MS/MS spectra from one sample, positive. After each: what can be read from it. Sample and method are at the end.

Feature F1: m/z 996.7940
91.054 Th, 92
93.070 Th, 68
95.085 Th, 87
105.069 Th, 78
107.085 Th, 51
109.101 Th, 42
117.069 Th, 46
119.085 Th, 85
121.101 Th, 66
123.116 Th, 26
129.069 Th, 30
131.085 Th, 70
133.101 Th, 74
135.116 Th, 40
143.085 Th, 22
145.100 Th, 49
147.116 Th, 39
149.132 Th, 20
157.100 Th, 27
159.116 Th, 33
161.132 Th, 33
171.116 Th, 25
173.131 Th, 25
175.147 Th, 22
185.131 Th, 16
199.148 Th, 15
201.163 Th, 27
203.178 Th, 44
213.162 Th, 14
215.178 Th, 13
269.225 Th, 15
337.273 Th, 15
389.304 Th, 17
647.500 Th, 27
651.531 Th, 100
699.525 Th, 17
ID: Best ion formula, uncertain: C65H106NO6+. RT 4098 s.
Peaks:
- m/z 91.054 C7H7+
- m/z 93.070 C7H9+
- m/z 95.085 C7H11+
- m/z 105.069 C8H9+
- m/z 107.085 C8H11+
- m/z 109.101 C8H13+
- m/z 117.069 C9H9+
- m/z 119.085 C9H11+
- m/z 121.101 C9H13+
- m/z 123.116 C9H15+
- m/z 129.069 C10H9+
- m/z 131.085 C10H11+
- m/z 133.101 C10H13+
- m/z 135.116 C10H15+
- m/z 143.085 C11H11+
- m/z 145.100 C11H13+
- m/z 147.116 C11H15+
- m/z 149.132 C11H17+
- m/z 157.100 C12H13+
- m/z 159.116 C12H15+
- m/z 161.132 C12H17+
- m/z 171.116 C13H15+
- m/z 173.131 C13H17+
- m/z 175.147 C13H19+
- m/z 185.131 C14H17+
- m/z 199.148 C15H19+
- m/z 201.163 C15H21+
- m/z 203.178 C15H23+
- m/z 213.162 C16H21+
- m/z 215.178 C16H23+
- m/z 269.225 C20H29+
- m/z 337.273 C21H37O3+
- m/z 389.304 C25H41O3+
- m/z 647.500 C43H67O4+
- m/z 651.531 C43H71O4+

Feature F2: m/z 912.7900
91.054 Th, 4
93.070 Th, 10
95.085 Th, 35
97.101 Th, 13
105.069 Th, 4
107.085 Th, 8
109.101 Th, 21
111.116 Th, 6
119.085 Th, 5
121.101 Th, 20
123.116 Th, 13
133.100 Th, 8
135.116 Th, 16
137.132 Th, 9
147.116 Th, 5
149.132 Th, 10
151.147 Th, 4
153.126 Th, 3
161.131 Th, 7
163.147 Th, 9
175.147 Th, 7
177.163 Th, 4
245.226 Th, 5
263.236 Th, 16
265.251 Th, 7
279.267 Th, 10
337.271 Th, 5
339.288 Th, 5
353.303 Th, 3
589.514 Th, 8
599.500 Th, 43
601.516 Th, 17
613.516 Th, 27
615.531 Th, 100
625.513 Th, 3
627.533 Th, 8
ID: Likely formula C58H102O6 ([M+NH4]+, ion C58H106NO6+). Class: Glycerolipids. RT 4184 s.
Peaks:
- m/z 93.070 C7H9+
- m/z 95.085 C7H11+
- m/z 97.101 C7H13+
- m/z 105.069 C8H9+
- m/z 107.085 C8H11+
- m/z 109.101 C8H13+
- m/z 111.116 C8H15+
- m/z 119.085 C9H11+
- m/z 121.101 C9H13+
- m/z 123.116 C9H15+
- m/z 133.100 C10H13+
- m/z 135.116 C10H15+
- m/z 137.132 C10H17+
- m/z 147.116 C11H15+
- m/z 149.132 C11H17+
- m/z 151.147 C11H19+
- m/z 161.131 C12H17+
- m/z 163.147 C12H19+
- m/z 175.147 C13H19+
- m/z 245.226 C18H29+
- m/z 263.236 C18H31O+
- m/z 265.251 C18H33O+
- m/z 279.267 C19H35O+
- m/z 337.271 C21H37O3+
- m/z 339.288 C21H39O3+
- m/z 589.514 C38H69O4+
- m/z 599.500 C39H67O4+
- m/z 601.516 C39H69O4+
- m/z 613.516 C40H69O4+
- m/z 615.531 C40H71O4+
- m/z 627.533 C41H71O4+

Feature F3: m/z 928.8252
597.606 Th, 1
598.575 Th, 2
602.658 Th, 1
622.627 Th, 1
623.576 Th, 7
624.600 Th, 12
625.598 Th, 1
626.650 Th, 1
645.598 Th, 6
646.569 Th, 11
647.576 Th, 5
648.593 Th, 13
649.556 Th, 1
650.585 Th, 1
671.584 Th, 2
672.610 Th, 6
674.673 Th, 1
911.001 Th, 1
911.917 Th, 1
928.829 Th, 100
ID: Ion formula C59H110NO6+; adduct and structure open. Class: Glycerolipids. RT 4139 s.
Peaks:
- m/z 598.575 C37H76NO4+
- m/z 602.658 C42H84N+
- m/z 622.627 C44H80N+
- m/z 623.576 C43H75O2+
- m/z 645.598 C39H81O6+
- m/z 648.593 C41H78NO4+
- m/z 671.584 C43H77NO4+•
- m/z 672.610 C40H82NO6+
- m/z 928.829 C59H110NO6+ (precursor)

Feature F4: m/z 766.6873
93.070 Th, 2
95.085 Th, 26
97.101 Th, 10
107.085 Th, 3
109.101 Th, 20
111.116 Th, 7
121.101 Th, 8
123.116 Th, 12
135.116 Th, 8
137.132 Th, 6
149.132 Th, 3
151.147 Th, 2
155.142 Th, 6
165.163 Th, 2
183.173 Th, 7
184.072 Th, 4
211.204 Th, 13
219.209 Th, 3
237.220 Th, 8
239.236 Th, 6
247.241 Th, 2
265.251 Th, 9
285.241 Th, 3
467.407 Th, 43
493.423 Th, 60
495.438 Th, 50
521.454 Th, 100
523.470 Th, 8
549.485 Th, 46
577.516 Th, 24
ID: triacylglycerol; TG 44:1; C47H88O6; [M+NH4]+. Sum composition; the individual chains are not resolved. RT 4054 s.
Peaks:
- m/z 95.085 C7H11+
- m/z 97.101 C7H13+
- m/z 109.101 C8H13+
- m/z 111.116 C8H15+
- m/z 121.101 C9H13+
- m/z 123.116 C9H15+
- m/z 135.116 C10H15+
- m/z 137.132 C10H17+
- m/z 155.142 C10H19O+
- m/z 183.173 C12H23O+
- m/z 211.204 C14H27O+
- m/z 237.220 C16H29O+
- m/z 239.236 C16H31O+
- m/z 265.251 C18H33O+
- m/z 467.407 C29H55O4+
- m/z 493.423 C31H57O4+
- m/z 495.438 C31H59O4+
- m/z 521.454 C33H61O4+
- m/z 523.470 C33H63O4+
- m/z 549.485 C35H65O4+
- m/z 577.516 C37H69O4+ (C10H23NO2 lost)

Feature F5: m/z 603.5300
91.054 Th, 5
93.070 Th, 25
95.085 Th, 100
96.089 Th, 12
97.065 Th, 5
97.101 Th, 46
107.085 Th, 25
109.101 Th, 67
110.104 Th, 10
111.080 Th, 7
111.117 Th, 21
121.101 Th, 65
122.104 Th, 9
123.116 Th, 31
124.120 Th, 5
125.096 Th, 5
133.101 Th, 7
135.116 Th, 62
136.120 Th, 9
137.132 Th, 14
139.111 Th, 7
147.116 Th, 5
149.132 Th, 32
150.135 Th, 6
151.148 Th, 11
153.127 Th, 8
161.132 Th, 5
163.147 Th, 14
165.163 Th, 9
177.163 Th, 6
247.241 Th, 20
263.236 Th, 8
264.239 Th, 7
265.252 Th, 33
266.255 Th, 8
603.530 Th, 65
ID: Ion formula C39H71O4+; adduct and structure open. Class: Glycerolipids. RT 4196 s.
Peaks:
- m/z 91.054 C7H7+
- m/z 93.070 C7H9+
- m/z 95.085 C7H11+
- m/z 97.065 C6H9O+
- m/z 97.101 C7H13+
- m/z 107.085 C8H11+
- m/z 109.101 C8H13+
- m/z 111.080 C7H11O+
- m/z 111.117 C8H15+
- m/z 121.101 C9H13+
- m/z 123.116 C9H15+
- m/z 125.096 C8H13O+
- m/z 133.101 C10H13+
- m/z 135.116 C10H15+
- m/z 137.132 C10H17+
- m/z 139.111 C9H15O+
- m/z 147.116 C11H15+
- m/z 149.132 C11H17+
- m/z 151.148 C11H19+
- m/z 153.127 C10H17O+
- m/z 161.132 C12H17+
- m/z 163.147 C12H19+
- m/z 165.163 C12H21+
- m/z 177.163 C13H21+
- m/z 247.241 C18H31+
- m/z 263.236 C18H31O+
- m/z 265.252 C18H33O+
- m/z 603.530 C39H71O4+ (precursor)

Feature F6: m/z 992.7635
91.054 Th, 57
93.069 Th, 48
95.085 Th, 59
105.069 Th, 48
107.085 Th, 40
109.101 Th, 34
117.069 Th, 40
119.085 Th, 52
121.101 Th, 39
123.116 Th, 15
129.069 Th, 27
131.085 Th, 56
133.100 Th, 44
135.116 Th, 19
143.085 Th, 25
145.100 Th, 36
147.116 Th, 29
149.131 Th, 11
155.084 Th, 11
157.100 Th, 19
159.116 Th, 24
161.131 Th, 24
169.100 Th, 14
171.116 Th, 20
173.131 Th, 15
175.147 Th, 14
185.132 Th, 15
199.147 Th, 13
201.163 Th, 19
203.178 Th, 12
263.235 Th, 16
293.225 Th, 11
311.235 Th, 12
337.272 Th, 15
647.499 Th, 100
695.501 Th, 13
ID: Level 3: TG 62:14 | C65H98O6 | [M+NH4]+. RT 4021 s.
Peaks:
- m/z 91.054 C7H7+
- m/z 93.069 C7H9+
- m/z 95.085 C7H11+
- m/z 105.069 C8H9+
- m/z 107.085 C8H11+
- m/z 109.101 C8H13+
- m/z 117.069 C9H9+
- m/z 119.085 C9H11+
- m/z 121.101 C9H13+
- m/z 123.116 C9H15+
- m/z 129.069 C10H9+
- m/z 131.085 C10H11+
- m/z 133.100 C10H13+
- m/z 135.116 C10H15+
- m/z 143.085 C11H11+
- m/z 145.100 C11H13+
- m/z 147.116 C11H15+
- m/z 149.131 C11H17+
- m/z 155.084 C12H11+
- m/z 157.100 C12H13+
- m/z 159.116 C12H15+
- m/z 161.131 C12H17+
- m/z 169.100 C13H13+
- m/z 171.116 C13H15+
- m/z 173.131 C13H17+
- m/z 175.147 C13H19+
- m/z 185.132 C14H17+
- m/z 199.147 C15H19+
- m/z 201.163 C15H21+
- m/z 203.178 C15H23+
- m/z 263.235 C18H31O+
- m/z 293.225 C22H29+
- m/z 311.235 C22H31O+
- m/z 337.272 C21H37O3+
- m/z 647.499 C43H67O4+
- m/z 695.501 C47H67O4+

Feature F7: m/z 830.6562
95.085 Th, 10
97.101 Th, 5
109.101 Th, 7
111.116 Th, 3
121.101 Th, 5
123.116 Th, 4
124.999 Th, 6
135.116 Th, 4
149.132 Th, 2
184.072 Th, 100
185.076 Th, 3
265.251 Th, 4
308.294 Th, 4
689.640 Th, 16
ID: Ion formula C47H93NO8P+; adduct and structure open. Class: Glycerophospholipids. RT 3947 s.
Peaks:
- m/z 95.085 C7H11+
- m/z 97.101 C7H13+
- m/z 109.101 C8H13+
- m/z 121.101 C9H13+
- m/z 124.999 C2H6O4P+
- m/z 135.116 C10H15+
- m/z 184.072 C5H15NO4P+
- m/z 308.294 C20H38NO+
- m/z 689.640 C45H85O4+ (C2H8NO4P lost)

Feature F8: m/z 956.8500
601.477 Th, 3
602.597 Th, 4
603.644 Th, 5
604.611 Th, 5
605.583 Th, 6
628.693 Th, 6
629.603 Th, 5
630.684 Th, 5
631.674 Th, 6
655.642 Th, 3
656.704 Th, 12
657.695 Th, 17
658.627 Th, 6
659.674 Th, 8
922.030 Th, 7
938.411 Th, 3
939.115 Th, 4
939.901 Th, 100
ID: Unassigned. RT 4252 s.

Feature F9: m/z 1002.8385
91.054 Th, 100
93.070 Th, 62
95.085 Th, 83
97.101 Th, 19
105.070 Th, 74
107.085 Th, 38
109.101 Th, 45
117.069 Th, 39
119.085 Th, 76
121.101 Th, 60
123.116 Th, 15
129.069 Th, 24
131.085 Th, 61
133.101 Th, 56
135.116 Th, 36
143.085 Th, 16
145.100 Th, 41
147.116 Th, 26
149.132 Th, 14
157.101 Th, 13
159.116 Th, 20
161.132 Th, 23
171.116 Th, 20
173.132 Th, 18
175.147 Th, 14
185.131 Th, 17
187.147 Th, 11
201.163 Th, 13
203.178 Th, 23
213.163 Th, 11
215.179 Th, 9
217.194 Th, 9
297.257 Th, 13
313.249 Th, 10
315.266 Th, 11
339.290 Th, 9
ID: Likely formula C65H108O6 ([M+NH4]+, ion C65H112NO6+). Class: Glycerolipids. RT 4211 s.
Peaks:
- m/z 91.054 C7H7+
- m/z 93.070 C7H9+
- m/z 95.085 C7H11+
- m/z 97.101 C7H13+
- m/z 105.070 C8H9+
- m/z 107.085 C8H11+
- m/z 109.101 C8H13+
- m/z 117.069 C9H9+
- m/z 119.085 C9H11+
- m/z 121.101 C9H13+
- m/z 123.116 C9H15+
- m/z 129.069 C10H9+
- m/z 131.085 C10H11+
- m/z 133.101 C10H13+
- m/z 135.116 C10H15+
- m/z 143.085 C11H11+
- m/z 145.100 C11H13+
- m/z 147.116 C11H15+
- m/z 149.132 C11H17+
- m/z 157.101 C12H13+
- m/z 159.116 C12H15+
- m/z 161.132 C12H17+
- m/z 171.116 C13H15+
- m/z 173.132 C13H17+
- m/z 175.147 C13H19+
- m/z 185.131 C14H17+
- m/z 187.147 C14H19+
- m/z 201.163 C15H21+
- m/z 203.178 C15H23+
- m/z 213.163 C16H21+
- m/z 215.179 C16H23+
- m/z 217.194 C16H25+
- m/z 297.257 C22H33+
- m/z 315.266 C22H35O+
- m/z 339.290 C21H39O3+

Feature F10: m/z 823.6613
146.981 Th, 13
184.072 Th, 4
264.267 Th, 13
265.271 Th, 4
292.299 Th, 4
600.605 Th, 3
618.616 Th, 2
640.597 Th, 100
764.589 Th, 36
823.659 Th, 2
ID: Likely formula C46H93N2O6P ([M+Na]+, ion C46H93N2NaO6P+). Class: Sphingolipids. RT 3841 s.
Peaks:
- m/z 146.981 C2H5NaO4P+
- m/z 264.267 C18H34N+
- m/z 292.299 C20H38N+
- m/z 764.589 C43H84NNaO6P+ (C3H9N lost)
- m/z 823.659 C46H93N2NaO6P+ (precursor)

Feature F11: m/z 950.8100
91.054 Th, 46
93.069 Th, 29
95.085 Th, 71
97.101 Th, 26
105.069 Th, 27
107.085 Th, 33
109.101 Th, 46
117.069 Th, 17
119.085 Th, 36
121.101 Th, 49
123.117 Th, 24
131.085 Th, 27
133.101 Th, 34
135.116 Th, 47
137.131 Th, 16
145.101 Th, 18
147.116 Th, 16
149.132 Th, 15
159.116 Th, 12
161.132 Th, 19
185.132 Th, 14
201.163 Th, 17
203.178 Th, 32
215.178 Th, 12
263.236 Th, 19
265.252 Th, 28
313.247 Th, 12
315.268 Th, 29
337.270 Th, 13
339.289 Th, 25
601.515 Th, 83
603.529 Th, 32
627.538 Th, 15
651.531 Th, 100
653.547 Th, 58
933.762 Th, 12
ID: Level 3: TG 58:7 | C61H104O6 | [M+NH4]+. RT 4179 s.
Peaks:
- m/z 91.054 C7H7+
- m/z 93.069 C7H9+
- m/z 95.085 C7H11+
- m/z 97.101 C7H13+
- m/z 105.069 C8H9+
- m/z 107.085 C8H11+
- m/z 109.101 C8H13+
- m/z 117.069 C9H9+
- m/z 119.085 C9H11+
- m/z 121.101 C9H13+
- m/z 123.117 C9H15+
- m/z 131.085 C10H11+
- m/z 133.101 C10H13+
- m/z 135.116 C10H15+
- m/z 137.131 C10H17+
- m/z 145.101 C11H13+
- m/z 147.116 C11H15+
- m/z 149.132 C11H17+
- m/z 159.116 C12H15+
- m/z 161.132 C12H17+
- m/z 185.132 C14H17+
- m/z 201.163 C15H21+
- m/z 203.178 C15H23+
- m/z 215.178 C16H23+
- m/z 263.236 C18H31O+
- m/z 265.252 C18H33O+
- m/z 315.268 C22H35O+
- m/z 339.289 C21H39O3+
- m/z 601.515 C39H69O4+
- m/z 603.529 C39H71O4+
- m/z 651.531 C43H71O4+
- m/z 653.547 C43H73O4+

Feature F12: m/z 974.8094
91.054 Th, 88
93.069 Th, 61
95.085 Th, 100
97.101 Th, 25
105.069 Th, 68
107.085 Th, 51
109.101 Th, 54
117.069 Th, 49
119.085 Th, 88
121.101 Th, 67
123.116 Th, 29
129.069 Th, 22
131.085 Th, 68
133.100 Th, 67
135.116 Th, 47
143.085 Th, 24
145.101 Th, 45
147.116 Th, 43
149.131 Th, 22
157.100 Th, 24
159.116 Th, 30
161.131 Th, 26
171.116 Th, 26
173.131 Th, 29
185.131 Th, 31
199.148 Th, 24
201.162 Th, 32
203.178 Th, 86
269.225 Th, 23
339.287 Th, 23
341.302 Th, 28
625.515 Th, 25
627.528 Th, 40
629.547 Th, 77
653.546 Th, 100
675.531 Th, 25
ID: [M+NH4]+ of TG 60:9, C63H104O6 (rule-based lipid annotation). RT 4175 s.
Peaks:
- m/z 91.054 C7H7+
- m/z 93.069 C7H9+
- m/z 95.085 C7H11+
- m/z 97.101 C7H13+
- m/z 105.069 C8H9+
- m/z 107.085 C8H11+
- m/z 109.101 C8H13+
- m/z 117.069 C9H9+
- m/z 119.085 C9H11+
- m/z 121.101 C9H13+
- m/z 123.116 C9H15+
- m/z 129.069 C10H9+
- m/z 131.085 C10H11+
- m/z 133.100 C10H13+
- m/z 135.116 C10H15+
- m/z 143.085 C11H11+
- m/z 145.101 C11H13+
- m/z 147.116 C11H15+
- m/z 149.131 C11H17+
- m/z 157.100 C12H13+
- m/z 159.116 C12H15+
- m/z 161.131 C12H17+
- m/z 171.116 C13H15+
- m/z 173.131 C13H17+
- m/z 185.131 C14H17+
- m/z 199.148 C15H19+
- m/z 201.162 C15H21+
- m/z 203.178 C15H23+
- m/z 269.225 C20H29+
- m/z 339.287 C21H39O3+
- m/z 341.302 C21H41O3+
- m/z 625.515 C41H69O4+
- m/z 629.547 C41H73O4+
- m/z 653.546 C43H73O4+
- m/z 675.531 C45H71O4+

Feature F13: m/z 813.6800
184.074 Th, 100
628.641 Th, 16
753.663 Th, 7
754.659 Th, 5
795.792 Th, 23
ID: Lipid SM 42:2;O2 (C47H93N2O6P, [M+H]+); chains and positions are not fixed. RT 3961 s.
Peaks:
- m/z 184.074 C12H10NO+
- m/z 753.663 C45H90N2O4P+ (C2H4O2 lost)

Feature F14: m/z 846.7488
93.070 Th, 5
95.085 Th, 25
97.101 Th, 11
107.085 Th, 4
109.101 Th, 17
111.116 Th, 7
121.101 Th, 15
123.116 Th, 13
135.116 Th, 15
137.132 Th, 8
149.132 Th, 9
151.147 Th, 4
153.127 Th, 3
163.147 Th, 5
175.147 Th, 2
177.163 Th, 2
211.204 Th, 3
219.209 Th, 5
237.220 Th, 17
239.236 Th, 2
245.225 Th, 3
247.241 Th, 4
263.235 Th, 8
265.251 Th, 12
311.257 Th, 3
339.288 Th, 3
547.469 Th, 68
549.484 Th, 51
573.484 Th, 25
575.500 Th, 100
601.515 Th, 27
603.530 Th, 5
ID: [M+NH4]+ of TG 50:3, C53H96O6 (rule-based lipid annotation). RT 4132 s.
Peaks:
- m/z 93.070 C7H9+
- m/z 95.085 C7H11+
- m/z 97.101 C7H13+
- m/z 109.101 C8H13+
- m/z 111.116 C8H15+
- m/z 121.101 C9H13+
- m/z 123.116 C9H15+
- m/z 135.116 C10H15+
- m/z 137.132 C10H17+
- m/z 149.132 C11H17+
- m/z 163.147 C12H19+
- m/z 219.209 C16H27+
- m/z 237.220 C16H29O+
- m/z 263.235 C18H31O+
- m/z 265.251 C18H33O+
- m/z 547.469 C35H63O4+
- m/z 549.484 C35H65O4+
- m/z 573.484 C37H65O4+
- m/z 575.500 C37H67O4+
- m/z 601.515 C39H69O4+
- m/z 603.530 C39H71O4+

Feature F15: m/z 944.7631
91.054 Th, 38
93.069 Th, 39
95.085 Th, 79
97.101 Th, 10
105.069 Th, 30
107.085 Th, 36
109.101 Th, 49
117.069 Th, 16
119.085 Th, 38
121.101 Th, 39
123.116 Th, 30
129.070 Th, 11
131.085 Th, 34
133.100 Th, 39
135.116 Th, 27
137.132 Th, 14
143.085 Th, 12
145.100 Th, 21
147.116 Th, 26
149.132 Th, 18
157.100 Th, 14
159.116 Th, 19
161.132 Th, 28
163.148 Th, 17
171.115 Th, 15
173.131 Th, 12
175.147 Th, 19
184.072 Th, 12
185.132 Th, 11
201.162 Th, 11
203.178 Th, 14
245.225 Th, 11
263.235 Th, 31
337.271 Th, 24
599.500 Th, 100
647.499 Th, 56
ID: Lipid: TG 58:10 (C61H98O6, [M+NH4]+). RT 4061 s.
Peaks:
- m/z 91.054 C7H7+
- m/z 93.069 C7H9+
- m/z 95.085 C7H11+
- m/z 97.101 C7H13+
- m/z 105.069 C8H9+
- m/z 107.085 C8H11+
- m/z 109.101 C8H13+
- m/z 117.069 C9H9+
- m/z 119.085 C9H11+
- m/z 121.101 C9H13+
- m/z 123.116 C9H15+
- m/z 129.070 C10H9+
- m/z 131.085 C10H11+
- m/z 133.100 C10H13+
- m/z 135.116 C10H15+
- m/z 137.132 C10H17+
- m/z 143.085 C11H11+
- m/z 145.100 C11H13+
- m/z 147.116 C11H15+
- m/z 149.132 C11H17+
- m/z 157.100 C12H13+
- m/z 159.116 C12H15+
- m/z 161.132 C12H17+
- m/z 163.148 C12H19+
- m/z 171.115 C13H15+
- m/z 173.131 C13H17+
- m/z 175.147 C13H19+
- m/z 185.132 C14H17+
- m/z 203.178 C15H23+
- m/z 245.225 C18H29+
- m/z 263.235 C18H31O+
- m/z 337.271 C21H37O3+
- m/z 599.500 C39H67O4+
- m/z 647.499 C43H67O4+

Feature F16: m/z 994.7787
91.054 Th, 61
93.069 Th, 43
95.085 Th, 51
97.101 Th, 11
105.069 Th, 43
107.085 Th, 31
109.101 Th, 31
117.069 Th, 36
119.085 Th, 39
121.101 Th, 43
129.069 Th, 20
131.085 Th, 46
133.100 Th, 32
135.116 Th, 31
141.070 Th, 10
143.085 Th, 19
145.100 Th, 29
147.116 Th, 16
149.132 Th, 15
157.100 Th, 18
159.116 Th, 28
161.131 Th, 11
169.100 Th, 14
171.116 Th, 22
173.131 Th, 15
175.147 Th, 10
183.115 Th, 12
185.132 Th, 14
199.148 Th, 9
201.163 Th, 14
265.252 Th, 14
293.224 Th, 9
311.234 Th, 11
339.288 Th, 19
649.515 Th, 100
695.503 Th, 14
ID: Level 3: TG 62:13 | C65H100O6 | [M+NH4]+. RT 4083 s.
Peaks:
- m/z 91.054 C7H7+
- m/z 93.069 C7H9+
- m/z 95.085 C7H11+
- m/z 97.101 C7H13+
- m/z 105.069 C8H9+
- m/z 107.085 C8H11+
- m/z 109.101 C8H13+
- m/z 117.069 C9H9+
- m/z 119.085 C9H11+
- m/z 121.101 C9H13+
- m/z 129.069 C10H9+
- m/z 131.085 C10H11+
- m/z 133.100 C10H13+
- m/z 135.116 C10H15+
- m/z 141.070 C11H9+
- m/z 143.085 C11H11+
- m/z 145.100 C11H13+
- m/z 147.116 C11H15+
- m/z 149.132 C11H17+
- m/z 157.100 C12H13+
- m/z 159.116 C12H15+
- m/z 161.131 C12H17+
- m/z 169.100 C13H13+
- m/z 171.116 C13H15+
- m/z 175.147 C13H19+
- m/z 183.115 C14H15+
- m/z 185.132 C14H17+
- m/z 199.148 C15H19+
- m/z 201.163 C15H21+
- m/z 265.252 C18H33O+
- m/z 293.224 C22H29+
- m/z 311.234 C22H31O+
- m/z 339.288 C21H39O3+
- m/z 649.515 C43H69O4+
- m/z 695.503 C47H67O4+

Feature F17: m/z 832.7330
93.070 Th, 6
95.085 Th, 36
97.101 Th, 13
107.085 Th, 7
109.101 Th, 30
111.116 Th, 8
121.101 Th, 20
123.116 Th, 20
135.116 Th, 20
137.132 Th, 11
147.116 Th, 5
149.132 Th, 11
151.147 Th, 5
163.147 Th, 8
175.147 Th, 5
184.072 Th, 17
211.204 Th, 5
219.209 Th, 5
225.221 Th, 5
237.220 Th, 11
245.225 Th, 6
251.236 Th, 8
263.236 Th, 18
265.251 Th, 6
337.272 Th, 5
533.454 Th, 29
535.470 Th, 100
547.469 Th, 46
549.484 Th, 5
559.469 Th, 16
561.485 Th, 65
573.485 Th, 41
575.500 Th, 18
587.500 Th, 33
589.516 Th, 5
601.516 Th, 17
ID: Lipid: TG 49:3 (C52H94O6, [M+NH4]+). Sum composition; the individual chains are not resolved. RT 4111 s.
Peaks:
- m/z 93.070 C7H9+
- m/z 95.085 C7H11+
- m/z 97.101 C7H13+
- m/z 107.085 C8H11+
- m/z 109.101 C8H13+
- m/z 111.116 C8H15+
- m/z 121.101 C9H13+
- m/z 123.116 C9H15+
- m/z 135.116 C10H15+
- m/z 137.132 C10H17+
- m/z 147.116 C11H15+
- m/z 149.132 C11H17+
- m/z 151.147 C11H19+
- m/z 163.147 C12H19+
- m/z 175.147 C13H19+
- m/z 211.204 C14H27O+
- m/z 219.209 C16H27+
- m/z 225.221 C15H29O+
- m/z 237.220 C16H29O+
- m/z 245.225 C18H29+
- m/z 251.236 C17H31O+
- m/z 263.236 C18H31O+
- m/z 265.251 C18H33O+
- m/z 337.272 C21H37O3+
- m/z 533.454 C34H61O4+
- m/z 535.470 C34H63O4+
- m/z 547.469 C35H63O4+
- m/z 549.484 C35H65O4+
- m/z 559.469 C36H63O4+
- m/z 561.485 C36H65O4+
- m/z 573.485 C37H65O4+
- m/z 575.500 C37H67O4+
- m/z 587.500 C38H67O4+
- m/z 589.516 C38H69O4+
- m/z 601.516 C39H69O4+

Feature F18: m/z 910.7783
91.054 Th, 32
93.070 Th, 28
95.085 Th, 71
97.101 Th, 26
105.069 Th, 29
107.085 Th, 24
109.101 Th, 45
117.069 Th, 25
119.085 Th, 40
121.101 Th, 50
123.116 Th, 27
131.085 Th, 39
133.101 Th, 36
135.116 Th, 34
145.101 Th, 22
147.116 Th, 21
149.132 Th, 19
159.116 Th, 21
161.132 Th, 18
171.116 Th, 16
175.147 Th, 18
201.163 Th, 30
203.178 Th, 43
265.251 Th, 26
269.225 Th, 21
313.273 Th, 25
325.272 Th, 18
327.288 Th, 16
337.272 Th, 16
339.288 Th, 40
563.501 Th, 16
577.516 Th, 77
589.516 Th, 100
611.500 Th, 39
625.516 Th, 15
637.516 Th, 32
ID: Lipid: TG 55:6 (C58H100O6, [M+NH4]+). RT 4163 s.
Peaks:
- m/z 91.054 C7H7+
- m/z 93.070 C7H9+
- m/z 95.085 C7H11+
- m/z 97.101 C7H13+
- m/z 105.069 C8H9+
- m/z 107.085 C8H11+
- m/z 109.101 C8H13+
- m/z 117.069 C9H9+
- m/z 119.085 C9H11+
- m/z 121.101 C9H13+
- m/z 123.116 C9H15+
- m/z 131.085 C10H11+
- m/z 133.101 C10H13+
- m/z 135.116 C10H15+
- m/z 145.101 C11H13+
- m/z 147.116 C11H15+
- m/z 149.132 C11H17+
- m/z 159.116 C12H15+
- m/z 161.132 C12H17+
- m/z 171.116 C13H15+
- m/z 175.147 C13H19+
- m/z 201.163 C15H21+
- m/z 203.178 C15H23+
- m/z 265.251 C18H33O+
- m/z 269.225 C20H29+
- m/z 313.273 C19H37O3+
- m/z 325.272 C20H37O3+
- m/z 327.288 C20H39O3+
- m/z 337.272 C21H37O3+
- m/z 339.288 C21H39O3+
- m/z 563.501 C36H67O4+
- m/z 577.516 C37H69O4+
- m/z 589.516 C38H69O4+
- m/z 611.500 C40H67O4+
- m/z 625.516 C41H69O4+
- m/z 637.516 C42H69O4+

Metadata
Organism or sample type: Mus musculus
Instrument: LTQ Orbitrap Velos
Run details: method: lipidomics LC-MS/MS positive mode, LTQ Orbitrap Velos; material: lung; time: 4 days
Dataset: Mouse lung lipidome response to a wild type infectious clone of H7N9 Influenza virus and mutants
Keywords: omics, lipidomics, H7N9
Accession: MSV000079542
